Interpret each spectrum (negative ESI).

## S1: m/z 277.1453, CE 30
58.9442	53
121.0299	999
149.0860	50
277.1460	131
The ion is C16H21O4-. RT 5.1 min.
Peak formulas, by exact mass: 277.1460: C16H21O4- precursor; 121.0299: C7H5O2-

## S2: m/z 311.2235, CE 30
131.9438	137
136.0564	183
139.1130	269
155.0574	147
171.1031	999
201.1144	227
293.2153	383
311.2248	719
The ion is C18H31O4-. RT 5.4 min.
Peak formulas, by exact mass: 311.2248: C18H31O4- precursor; 201.1144: C10H17O4-; 171.1031: C9H15O3-; 139.1130: C9H15O-

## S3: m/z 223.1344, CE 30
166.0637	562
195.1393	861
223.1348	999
C13H19O3-; most likely C13H20O3 as [M-H]-. No structure assigned. RT 5.6 min.
Peak formulas, by exact mass: 223.1348: C13H19O3- precursor; 195.1393: C12H19O2-; 166.0637: C9H10O3-•

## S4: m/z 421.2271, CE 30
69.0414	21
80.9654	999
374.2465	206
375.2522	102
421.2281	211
C20H37O7S-; most likely C20H38O7S as [M-H]-. No structure assigned. Class: Fatty Acyls. RT 5.8 min.
Peak formulas, by exact mass: 421.2281: C20H37O7S- precursor; 80.9654: HO3S-
Possible structures for C20H38O7S [M-H]- (probability): Docusate, CCCCC(CC)COC(=O)CC(C(=O)OCC(CC)CCCC)S(=O)(=O)O 0.30; 1,4-dioctoxy-1,4-dioxobutane-2-sulfonic acid, CCCCCCCCOC(=O)CC(C(=O)OCCCCCCCC)S(=O)(=O)O 0.11; CC(COC(=O)CC(C(=O)OCC(C)CC(C)(C)C)S(=O)(=O)O)CC(C)(C)C 0.08; 2,3-bis(2-ethylhexyl)-2-sulfobutanedioic acid, CCCCC(CC)CC(C(=O)O)C(CC(CC)CCCC)(C(=O)O)S(=O)(=O)O 0.07; 1,4-di(octan-4-yloxy)-1,4-dioxobutane-2-sulfonic acid, CCCCC(CCC)OC(=O)CC(C(=O)OC(CCC)CCCC)S(=O)(=O)O 0.05; other 0.39

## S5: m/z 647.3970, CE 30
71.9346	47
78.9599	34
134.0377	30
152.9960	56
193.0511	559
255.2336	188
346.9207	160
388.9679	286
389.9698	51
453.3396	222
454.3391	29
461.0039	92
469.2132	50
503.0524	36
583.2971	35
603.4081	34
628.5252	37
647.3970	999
C40H55O7-; most likely C40H56O7 as [M-H]-. No structure assigned. Class: Prenol lipids. RT 6.4 min.
Peak formulas, by exact mass: 647.3970: C40H55O7- precursor; 603.4081: C39H55O5-; 453.3396: C30H45O3-; 255.2336: C16H31O2-; 193.0511: C10H9O4-

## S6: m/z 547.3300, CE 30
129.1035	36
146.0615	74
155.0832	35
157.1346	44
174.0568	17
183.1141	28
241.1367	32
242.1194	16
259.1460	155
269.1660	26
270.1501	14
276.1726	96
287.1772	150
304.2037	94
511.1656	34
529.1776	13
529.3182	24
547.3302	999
C32H43N4O4-; most likely C32H44N4O4 as [M-H]-. No structure assigned. Class: Carboxylic acids and derivatives. RT 6.8 min.
Peak formulas, by exact mass: 547.3302: C32H43N4O4- precursor; 529.3182: C32H41N4O3-; 304.2037: C17H26N3O2-; 287.1772: C17H23N2O2-; 276.1726: C15H22N3O2-; 270.1501: C17H20NO2-; 269.1660: C17H21N2O-; 259.1460: C15H19N2O2-; 242.1194: C15H16NO2-; 183.1141: C9H15N2O2-; 174.0568: C10H8NO2-; 157.1346: C8H17N2O-; 155.0832: C7H11N2O2-; 146.0615: C9H8NO-; 129.1035: C6H13N2O-

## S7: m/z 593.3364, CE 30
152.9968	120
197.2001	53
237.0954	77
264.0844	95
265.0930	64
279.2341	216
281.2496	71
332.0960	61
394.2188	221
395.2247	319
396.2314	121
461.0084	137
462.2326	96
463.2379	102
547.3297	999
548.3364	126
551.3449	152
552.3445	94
The ion is C33H45N4O6-. Class: Carboxylic acids and derivatives. This ion alone may not settle the call. RT 6.8 min.
Peak formulas, by exact mass: 548.3364: C32H44N4O4-•; 547.3297: C32H43N4O4-; 396.2314: C23H30N3O3-; 395.2247: C25H31O4-; 281.2496: C18H33O2-; 279.2341: C18H31O2-

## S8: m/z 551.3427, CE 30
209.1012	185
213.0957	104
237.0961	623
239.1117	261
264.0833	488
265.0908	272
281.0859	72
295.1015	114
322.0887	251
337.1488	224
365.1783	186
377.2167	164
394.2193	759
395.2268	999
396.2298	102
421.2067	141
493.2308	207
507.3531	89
Tentative composition C31H51O6S-. RT 6.8 min.
Peak formulas, by exact mass: 507.3531: C30H51O4S-; 421.2067: C23H33O5S-; 395.2268: C22H35O4S-; 394.2193: C22H34O4S-•; 377.2167: C22H33O3S-; 365.1783: C20H29O4S-; 337.1488: C18H25O4S-; 322.0887: C16H18O5S-•; 295.1015: C15H19O4S-; 281.0859: C14H17O4S-; 265.0908: C14H17O3S-; 264.0833: C14H16O3S-•; 239.1117: C13H19O2S-; 237.0961: C13H17O2S-; 213.0957: C11H17O2S-; 209.1012: C12H17OS-

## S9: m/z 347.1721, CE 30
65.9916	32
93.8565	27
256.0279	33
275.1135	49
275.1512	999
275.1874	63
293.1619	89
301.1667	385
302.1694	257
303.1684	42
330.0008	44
Tentative composition C16H27O8-. RT 6.8 min.
Peak formulas, by exact mass: 301.1667: C15H25O6-; 293.1619: C13H25O7-; 275.1874: C14H27O5-; 275.1512: C13H23O6-; 275.1135: C12H19O7-

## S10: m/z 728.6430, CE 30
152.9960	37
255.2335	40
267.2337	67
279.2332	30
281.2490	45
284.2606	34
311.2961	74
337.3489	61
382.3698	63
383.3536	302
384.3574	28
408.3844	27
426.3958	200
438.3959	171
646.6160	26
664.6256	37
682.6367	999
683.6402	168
The ion is C43H86NO7-. Class: Sphingolipids. RT 6.8 min.
Peak formulas, by exact mass: 682.6367: C42H84NO5-; 438.3959: C27H52NO3-; 426.3958: C26H52NO3-; 383.3536: C24H47O3-; 382.3698: C24H48NO2-; 337.3489: C23H45O-; 311.2961: C20H39O2-; 281.2490: C18H33O2-; 267.2337: C17H31O2-; 255.2335: C16H31O2-

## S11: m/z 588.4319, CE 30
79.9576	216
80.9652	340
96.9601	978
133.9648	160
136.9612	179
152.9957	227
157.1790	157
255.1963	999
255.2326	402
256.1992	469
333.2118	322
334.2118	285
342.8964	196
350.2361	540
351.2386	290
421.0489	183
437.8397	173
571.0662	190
C32H62NO6S-; most likely C32H63NO6S as [M-H]-. No structure assigned. Class: Fatty Acyls. RT 6.9 min.
Peak formulas, by exact mass: 333.2118: C17H33O4S-; 255.2326: C16H31O2-; 255.1963: C15H27O3-; 96.9601: HO4S-; 80.9652: HO3S-
Possible structures for C32H63NO6S [M-H]- (probability): CC(C)CCCCCCCCCCCC(O)C(CS(=O)(=O)O)NC(=O)C(=O)CCCCCCCCCCC(C)C 0.51; CCCCCC=CCCCCCCC(O)C(=O)NC(CS(=O)(=O)O)C(O)CCCCCCCCCCCCCC 0.20; other 0.29

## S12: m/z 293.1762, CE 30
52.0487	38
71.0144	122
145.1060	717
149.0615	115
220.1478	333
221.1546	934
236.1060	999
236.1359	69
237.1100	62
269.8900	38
C17H25O4-; most likely C17H26O4 as [M-H]-. No structure assigned. RT 7.0 min.
Peak formulas, by exact mass: 236.1060: C13H16O4-•; 221.1546: C14H21O2-; 220.1478: C14H20O2-•; 149.0615: C9H9O2-; 71.0144: C3H3O2-
Possible structures for C17H26O4 [M-H]- (probability): CC(C)(C)C1=CC(O)(CCC(=O)O)C=C(C(C)(C)C)C1=O 0.35; CCOC(=O)C1=CC(O)(C(C)(C)C)C(=O)C(C(C)(C)C)=C1 0.04; (3,5-ditert-butyl-4-hydroxyphenyl) 3-hydroxypropanoate, CC(C)(C)c1cc(OC(=O)CCO)cc(C(C)(C)C)c1O 0.04; other 0.57

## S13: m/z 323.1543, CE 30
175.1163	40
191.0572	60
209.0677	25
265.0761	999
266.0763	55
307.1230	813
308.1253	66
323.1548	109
Precursor ion composition C14H27O6S-; no structure assigned. RT 7.0 min.
Peak formulas, by exact mass: 323.1548: C14H27O6S- precursor; 307.1230: C13H23O6S-; 265.0761: C10H17O6S-; 191.0572: C7H11O6-; 175.1163: C9H19OS-

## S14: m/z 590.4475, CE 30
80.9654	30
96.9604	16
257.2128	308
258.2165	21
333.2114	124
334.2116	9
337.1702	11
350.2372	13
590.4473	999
The ion is C32H64NO6S-. Class: Fatty Acyls. RT 7.0 min.
Peak formulas, by exact mass: 590.4473: C32H64NO6S- precursor; 350.2372: C17H36NO4S-; 333.2114: C17H33O4S-; 257.2128: C15H29O3-; 96.9604: HO4S-; 80.9654: HO3S-

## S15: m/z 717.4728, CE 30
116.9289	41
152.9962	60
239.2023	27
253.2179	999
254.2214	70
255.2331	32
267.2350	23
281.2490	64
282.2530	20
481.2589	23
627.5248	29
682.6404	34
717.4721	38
Head-group and chain ions give phosphatidylglycerol (or its isomer BMP): PG 16:1_16:1, C38H71O10P, [M-H]-. RT 7.0 min.
Peak formulas, by exact mass: 717.4721: C38H70O10P- precursor; 281.2490: C18H33O2-; 253.2179: C16H29O2-; 152.9962: C3H6O5P-

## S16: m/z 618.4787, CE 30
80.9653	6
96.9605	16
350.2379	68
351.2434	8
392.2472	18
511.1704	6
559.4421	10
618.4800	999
The ion is C34H68NO6S-. Class: Fatty Acyls. RT 7.0 min.
Peak formulas, by exact mass: 618.4800: C34H68NO6S- precursor; 559.4421: C32H63O5S-; 392.2472: C19H38NO5S-; 350.2379: C17H36NO4S-; 96.9605: HO4S-; 80.9653: HO3S-

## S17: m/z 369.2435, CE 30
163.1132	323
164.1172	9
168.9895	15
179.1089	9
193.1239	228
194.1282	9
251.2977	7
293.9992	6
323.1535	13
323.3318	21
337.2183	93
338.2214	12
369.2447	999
C24H33O3-; most likely C24H34O3 as [M-H]-. No structure assigned. Class: Benzene and substituted derivatives. RT 7.1 min.
Peak formulas, by exact mass: 369.2447: C24H33O3- precursor; 337.2183: C23H29O2-; 193.1239: C12H17O2-; 163.1132: C11H15O-

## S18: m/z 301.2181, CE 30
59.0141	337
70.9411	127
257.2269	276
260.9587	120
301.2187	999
C20H29O2-; most likely C20H30O2 as [M-H]-. No structure assigned. RT 7.1 min.
Peak formulas, by exact mass: 301.2187: C20H29O2- precursor; 257.2269: C19H29-; 59.0141: C2H3O2-

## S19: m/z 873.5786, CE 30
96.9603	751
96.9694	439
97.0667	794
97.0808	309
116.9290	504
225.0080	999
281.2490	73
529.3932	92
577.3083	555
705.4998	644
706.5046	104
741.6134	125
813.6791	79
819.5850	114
SQDG 38:2, C47H86O12S, [M-H]-; sulfoquinovosyldiacylglycerol by its class-specific fragments. RT 7.1 min.
Peak formulas, by exact mass: 577.3083: C28H49O10S-; 281.2490: C18H33O2-; 225.0080: C6H9O7S-; 97.0667: C6H9O-; 96.9603: HO4S-

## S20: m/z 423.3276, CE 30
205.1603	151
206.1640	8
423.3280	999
C29H43O2-; most likely C29H44O2 as [M-H]-. No structure assigned. Class: Benzene and substituted derivatives. RT 7.1 min.
Peak formulas, by exact mass: 423.3280: C29H43O2- precursor; 205.1603: C14H21O-
Possible structures for C29H44O2 [M-H]- (probability): CC(C)(C)c1cc(Cc2cc(C(C)(C)C)cc(C(C)(C)C)c2O)c(O)c(C(C)(C)C)c1 0.21; Antioxidant 702, CC(C)(C)c1cc(Cc2cc(C(C)(C)C)c(O)c(C(C)(C)C)c2)cc(C(C)(C)C)c1O 0.08; CC(C)(C)CC(C)(C)c1ccc(O)c(Cc2cc(C(C)(C)CC(C)(C)C)ccc2O)c1 0.08; CC(C)(C)c1cc(O)c(Cc2c(O)cc(C(C)(C)C)cc2C(C)(C)C)c(C(C)(C)C)c1 0.04; other 0.59

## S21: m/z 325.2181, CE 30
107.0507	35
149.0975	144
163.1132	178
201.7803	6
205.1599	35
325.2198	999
C22H29O2-; most likely C22H30O2 as [M-H]-. No structure assigned. Class: Benzene and substituted derivatives. RT 7.2 min.
Peak formulas, by exact mass: 325.2198: C22H29O2- precursor; 205.1599: C14H21O-; 163.1132: C11H15O-; 149.0975: C10H13O-; 107.0507: C7H7O-
Possible structures for C22H30O2 [M-H]- (probability): Cc1cc(Cc2cc(C)cc(C(C)(C)C)c2O)c(O)c(C(C)C)c1 0.15; 2,4-ditert-butyl-6-[(2-hydroxy-5-methylphenyl)methyl]phenol, Cc1ccc(O)c(Cc2cc(C(C)(C)C)cc(C(C)(C)C)c2O)c1 0.06; 2,6-ditert-butyl-4-[(2-hydroxy-5-methylphenyl)methyl]phenol, Cc1ccc(O)c(Cc2cc(C(C)(C)C)c(O)c(C(C)(C)C)c2)c1 0.03; other 0.76

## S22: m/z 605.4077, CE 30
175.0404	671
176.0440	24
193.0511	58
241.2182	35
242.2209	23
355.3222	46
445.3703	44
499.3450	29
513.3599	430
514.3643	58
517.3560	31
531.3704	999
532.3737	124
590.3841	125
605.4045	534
The ion is C35H57O8-. Class: Cinnamic acids and derivatives. RT 7.4 min.
Peak formulas, by exact mass: 605.4045: C35H57O8- precursor; 590.3841: C34H54O8-•; 531.3704: C32H51O6-; 513.3599: C32H49O5-; 445.3703: C29H49O3-; 355.3222: C22H43O3-; 193.0511: C10H9O4-; 175.0404: C10H7O3-

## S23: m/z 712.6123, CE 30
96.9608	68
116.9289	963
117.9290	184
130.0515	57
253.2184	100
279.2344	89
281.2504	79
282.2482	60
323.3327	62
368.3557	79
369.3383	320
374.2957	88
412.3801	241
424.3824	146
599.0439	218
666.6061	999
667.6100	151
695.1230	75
The ion is C42H82NO7-. Class: Sphingolipids. RT 7.4 min.
Peak formulas, by exact mass: 666.6061: C41H80NO5-; 424.3824: C26H50NO3-; 412.3801: C25H50NO3-; 369.3383: C23H45O3-; 368.3557: C23H46NO2-; 323.3327: C22H43O-; 281.2504: C18H33O2-; 279.2344: C18H31O2-; 253.2184: C16H29O2-; 130.0515: C5H8NO3-

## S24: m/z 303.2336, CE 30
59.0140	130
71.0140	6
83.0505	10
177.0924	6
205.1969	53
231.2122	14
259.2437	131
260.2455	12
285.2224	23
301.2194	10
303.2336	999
C20H32O2, seen as [M-H]-: FA 20:4. Belongs to fatty acid. RT 7.5 min.
Peak formulas, by exact mass: 303.2336: C20H31O2- precursor; 285.2224: C20H29O-; 259.2437: C19H31-; 231.2122: C17H27-; 205.1969: C15H25-; 177.0924: C11H13O2-; 83.0505: C5H7O-; 71.0140: C3H3O2-; 59.0140: C2H3O2-

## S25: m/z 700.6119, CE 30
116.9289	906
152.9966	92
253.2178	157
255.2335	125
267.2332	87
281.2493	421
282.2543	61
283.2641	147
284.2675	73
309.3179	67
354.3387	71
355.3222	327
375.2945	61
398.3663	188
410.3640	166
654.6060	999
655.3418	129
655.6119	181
The ion is C41H82NO7-. Class: Sphingolipids. RT 7.5 min.
Peak formulas, by exact mass: 654.6060: C40H80NO5-; 410.3640: C25H48NO3-; 398.3663: C24H48NO3-; 355.3222: C22H43O3-; 354.3387: C22H44NO2-; 309.3179: C21H41O-; 283.2641: C18H35O2-; 281.2493: C18H33O2-; 267.2332: C17H31O2-; 255.2335: C16H31O2-; 253.2178: C16H29O2-

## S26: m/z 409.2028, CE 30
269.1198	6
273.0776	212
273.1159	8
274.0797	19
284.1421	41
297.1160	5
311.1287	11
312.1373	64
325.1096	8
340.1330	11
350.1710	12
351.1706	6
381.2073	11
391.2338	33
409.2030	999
C25H29O5-; most likely C25H30O5 as [M-H]-. No structure assigned. RT 7.5 min.
Peak formulas, by exact mass: 409.2030: C25H29O5- precursor; 381.2073: C24H29O4-; 312.1373: C19H20O4-•; 311.1287: C19H19O4-; 284.1421: C18H20O3-•; 273.0776: C15H13O5-
Possible structures for C25H30O5 [M-H]- (probability): CC(C)=CCC1C(C)=CCC2(C)C(=O)c3c(c(C=O)c(O)c(O)c3C(C)C)C(=O)C12 0.15; Heliocide H4, CC(C)=CCC1C(C)=CCC2C(=O)c3c(C=O)c(O)c(O)c(C(C)C)c3C(=O)C21C 0.09; CC(C)=CCCC1=CCC2(C)C(=O)c3c(c(C=O)c(O)c(O)c3C(C)C)C(=O)C2C1 0.09; CC(C)=CCCC1=CCC2C(=O)c3c(C=O)c(O)c(O)c(C(C)C)c3C(=O)C2(C)C1 0.09; other 0.58

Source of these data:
Sample origin: Staphylococcus xylosus
Mass spectrometer: Thermo Orbitrap Exploris 120
Study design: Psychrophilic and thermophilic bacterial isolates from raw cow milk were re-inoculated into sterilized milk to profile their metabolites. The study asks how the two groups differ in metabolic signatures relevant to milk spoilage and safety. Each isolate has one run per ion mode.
Strain: isolate E63
Method: negative ion mode
Material: sterilized milk culture
Treatment: psychrophilic isolate inoculated, 6.5 C for 10 days
Group: psychrophile
Title: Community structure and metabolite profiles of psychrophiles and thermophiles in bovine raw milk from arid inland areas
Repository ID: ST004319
